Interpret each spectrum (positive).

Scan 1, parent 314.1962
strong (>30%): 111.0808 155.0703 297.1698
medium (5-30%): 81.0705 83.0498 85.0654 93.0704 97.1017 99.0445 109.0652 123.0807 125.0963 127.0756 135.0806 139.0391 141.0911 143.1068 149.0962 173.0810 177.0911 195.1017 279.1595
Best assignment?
Tentative composition C16H28NO5+. RT 9.6 min.
Assigned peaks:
- 81.0705 = C6H9+
- 83.0498 = C5H7O+
- 85.0654 = C5H9O+
- 93.0704 = C7H9+
- 97.1017 = C7H13+
- 99.0445 = C5H7O2+
- 109.0652 = C7H9O+
- 111.0808 = C7H11O+
- 123.0807 = C8H11O+ (C8H17NO4 lost)
- 125.0963 = C8H13O+ (C8H15NO4 lost)
- 127.0756 = C7H11O2+ (C9H17NO3 lost)
- 135.0806 = C9H11O+ (C7H17NO4 lost)
- 139.0391 = C7H7O3+ (C9H21NO2 lost)
- 141.0911 = C8H13O2+ (C8H15NO3 lost)
- 143.1068 = C8H15O2+ (C8H13NO3 lost)
- 149.0962 = C10H13O+ (C6H15NO4 lost)
- 155.0703 = C8H11O3+ (C8H17NO2 lost)
- 173.0810 = C8H13O4+ (C8H15NO lost)
- 195.1017 = C11H15O3+ (C5H13NO2 lost)
- 279.1595 = C16H23O4+ (H2O + NH3 lost)
- 297.1698 = C16H25O5+ (NH3 lost)

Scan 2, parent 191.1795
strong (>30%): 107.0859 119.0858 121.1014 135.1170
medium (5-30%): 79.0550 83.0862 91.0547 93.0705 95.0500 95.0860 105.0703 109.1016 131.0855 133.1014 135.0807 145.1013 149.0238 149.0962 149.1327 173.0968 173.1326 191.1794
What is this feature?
Composition C14H23+; not identified further. RT 9.7 min.
Assigned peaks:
- 79.0550 = C6H7+ (C8H16 lost)
- 83.0862 = C6H11+ (C8H12 lost)
- 91.0547 = C7H7+ (C7H16 lost)
- 93.0705 = C7H9+ (C7H14 lost)
- 95.0860 = C7H11+ (C7H12 lost)
- 105.0703 = C8H9+ (C6H14 lost)
- 107.0859 = C8H11+ (C6H12 lost)
- 109.1016 = C8H13+ (C6H10 lost)
- 119.0858 = C9H11+ (C5H12 lost)
- 121.1014 = C9H13+ (C5H10 lost)
- 133.1014 = C10H13+ (C4H10 lost)
- 135.1170 = C10H15+ (C4H8 lost)
- 149.1327 = C11H17+ (C3H6 lost)
- 191.1794 = C14H23+ (precursor)

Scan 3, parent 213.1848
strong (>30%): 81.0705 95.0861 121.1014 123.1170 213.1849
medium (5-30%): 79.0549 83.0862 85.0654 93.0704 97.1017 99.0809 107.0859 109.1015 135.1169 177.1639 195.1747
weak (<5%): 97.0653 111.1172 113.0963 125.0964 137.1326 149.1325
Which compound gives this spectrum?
Likely formula C13H24O2 ([M+H]+, ion C13H25O2+). RT 9.7 min.
Assigned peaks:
- 79.0549 = C6H7+ (C7H18O2 lost)
- 81.0705 = C6H9+ (C7H16O2 lost)
- 83.0862 = C6H11+ (C7H14O2 lost)
- 85.0654 = C5H9O+ (C8H16O lost)
- 93.0704 = C7H9+ (C6H16O2 lost)
- 95.0861 = C7H11+ (C6H14O2 lost)
- 97.0653 = C6H9O+ (C7H16O lost)
- 97.1017 = C7H13+ (C6H12O2 lost)
- 99.0809 = C6H11O+ (C7H14O lost)
- 107.0859 = C8H11+ (C5H14O2 lost)
- 109.1015 = C8H13+ (C5H12O2 lost)
- 111.1172 = C8H15+ (C5H10O2 lost)
- 113.0963 = C7H13O+ (C6H12O lost)
- 123.1170 = C9H15+ (C4H10O2 lost)
- 125.0964 = C8H13O+ (C5H12O lost)
- 135.1169 = C10H15+ (C3H10O2 lost)
- 137.1326 = C10H17+ (C3H8O2 lost)
- 149.1325 = C11H17+ (C2H8O2 lost)
- 177.1639 = C13H21+ (2 H2O lost)
- 195.1747 = C13H23O+ (H2O lost)
- 213.1849 = C13H25O2+ (precursor)

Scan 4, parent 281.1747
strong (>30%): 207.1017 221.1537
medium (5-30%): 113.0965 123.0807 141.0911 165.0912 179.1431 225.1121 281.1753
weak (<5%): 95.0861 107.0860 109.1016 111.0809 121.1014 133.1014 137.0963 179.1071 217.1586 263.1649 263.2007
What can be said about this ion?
Likely formula C16H24O4 ([M+H]+, ion C16H25O4+). RT 9.6 min.
Assigned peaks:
- 113.0965 = C7H13O+ (C9H12O3 lost)
- 123.0807 = C8H11O+ (C8H14O3 lost)
- 141.0911 = C8H13O2+ (C8H12O2 lost)
- 165.0912 = C10H13O2+ (C6H12O2 lost)
- 179.1431 = C12H19O+ (C4H6O3 lost)
- 207.1017 = C12H15O3+ (C4H10O lost)
- 221.1537 = C14H21O2+ (C2H4O2 lost)
- 225.1121 = C12H17O4+ (C4H8 lost)
- 281.1753 = C16H25O4+ (precursor)

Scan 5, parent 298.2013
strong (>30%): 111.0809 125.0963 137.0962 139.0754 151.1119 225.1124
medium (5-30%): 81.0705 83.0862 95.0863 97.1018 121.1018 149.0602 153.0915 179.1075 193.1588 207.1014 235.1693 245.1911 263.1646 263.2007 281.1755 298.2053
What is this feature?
Composition C16H28NO4+; not identified further. RT 9.9 min.
Assigned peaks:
- 81.0705 = C6H9+
- 83.0862 = C6H11+
- 95.0863 = C7H11+
- 97.1018 = C7H13+
- 111.0809 = C7H11O+ (C9H17NO3 lost)
- 121.1018 = C9H13+ (C7H15NO4 lost)
- 125.0963 = C8H13O+ (C8H15NO3 lost)
- 137.0962 = C9H13O+ (C7H15NO3 lost)
- 139.0754 = C8H11O2+ (C8H17NO2 lost)
- 149.0602 = C9H9O2+ (C7H19NO2 lost)
- 151.1119 = C10H15O+ (C6H13NO3 lost)
- 153.0915 = C9H13O2+ (C7H15NO2 lost)
- 179.1075 = C11H15O2+ (C5H13NO2 lost)
- 193.1588 = C13H21O+ (C3H7NO3 lost)
- 225.1124 = C12H17O4+ (C4H11N lost)
- 235.1693 = C15H23O2+ (CH5NO2 lost)
- 263.1646 = C16H23O3+ (H2O + NH3 lost)
- 281.1755 = C16H25O4+ (NH3 lost)
- 298.2053 = C16H28NO4+ (precursor)

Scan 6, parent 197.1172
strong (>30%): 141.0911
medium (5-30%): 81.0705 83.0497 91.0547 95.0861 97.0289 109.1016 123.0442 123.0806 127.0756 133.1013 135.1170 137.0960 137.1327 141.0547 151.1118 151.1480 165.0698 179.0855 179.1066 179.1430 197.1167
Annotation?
Composition C11H17O3+; not identified further. RT 9.9 min.
Assigned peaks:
- 81.0705 = C6H9+ (C5H8O3 lost)
- 83.0497 = C5H7O+ (C6H10O2 lost)
- 91.0547 = C7H7+ (C4H10O3 lost)
- 95.0861 = C7H11+ (C4H6O3 lost)
- 97.0289 = C5H5O2+ (C6H12O lost)
- 109.1016 = C8H13+ (C3H4O3 lost)
- 123.0442 = C7H7O2+ (C4H10O lost)
- 123.0806 = C8H11O+ (C3H6O2 lost)
- 127.0756 = C7H11O2+ (C4H6O lost)
- 133.1013 = C10H13+ (CH2O2 + H2O lost)
- 135.1170 = C10H15+ (CH2O3 lost)
- 137.0960 = C9H13O+ (C2H4O2 lost)
- 141.0547 = C7H9O3+ (C4H8 lost)
- 141.0911 = C8H13O2+ (C3H4O lost)
- 151.1118 = C10H15O+ (CH2O2 lost)
- 179.1066 = C11H15O2+ (H2O lost)
- 197.1167 = C11H17O3+ (precursor)

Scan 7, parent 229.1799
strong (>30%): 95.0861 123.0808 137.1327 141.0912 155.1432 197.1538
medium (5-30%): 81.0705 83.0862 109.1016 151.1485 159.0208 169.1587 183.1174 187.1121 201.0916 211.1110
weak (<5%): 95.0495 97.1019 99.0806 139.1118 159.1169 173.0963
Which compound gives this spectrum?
Composition C13H25O3+; not identified further. RT 9.6 min.
Assigned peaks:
- 81.0705 = C6H9+ (C7H16O3 lost)
- 83.0862 = C6H11+ (C7H14O3 lost)
- 95.0495 = C6H7O+ (C7H18O2 lost)
- 95.0861 = C7H11+ (C6H14O3 lost)
- 97.1019 = C7H13+ (C6H12O3 lost)
- 99.0806 = C6H11O+ (C7H14O2 lost)
- 109.1016 = C8H13+ (C5H12O3 lost)
- 123.0808 = C8H11O+ (C5H14O2 lost)
- 137.1327 = C10H17+ (C3H8O3 lost)
- 139.1118 = C9H15O+ (C4H10O2 lost)
- 141.0912 = C8H13O2+ (C5H12O lost)
- 151.1485 = C11H19+ (C2H6O3 lost)
- 155.1432 = C10H19O+ (C3H6O2 lost)
- 159.1169 = C12H15+ (CH10O3 lost)
- 169.1587 = C11H21O+ (C2H4O2 lost)
- 197.1538 = C12H21O2+ (CH4O lost)

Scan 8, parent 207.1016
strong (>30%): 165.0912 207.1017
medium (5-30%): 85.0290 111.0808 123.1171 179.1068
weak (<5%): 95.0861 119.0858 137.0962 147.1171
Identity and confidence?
Composition C12H15O3+; not identified further. RT 9.8 min.
Assigned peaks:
- 85.0290 = C4H5O2+ (C8H10O lost)
- 111.0808 = C7H11O+ (C5H4O2 lost)
- 119.0858 = C9H11+ (C3H4O3 lost)
- 123.1171 = C9H15+ (C3O3 lost)
- 165.0912 = C10H13O2+ (C2H2O lost)
- 179.1068 = C11H15O2+ (CO lost)
- 207.1017 = C12H15O3+ (precursor)

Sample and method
Source given for the study: environmental samples
MS platform: Q Exactive
Preparation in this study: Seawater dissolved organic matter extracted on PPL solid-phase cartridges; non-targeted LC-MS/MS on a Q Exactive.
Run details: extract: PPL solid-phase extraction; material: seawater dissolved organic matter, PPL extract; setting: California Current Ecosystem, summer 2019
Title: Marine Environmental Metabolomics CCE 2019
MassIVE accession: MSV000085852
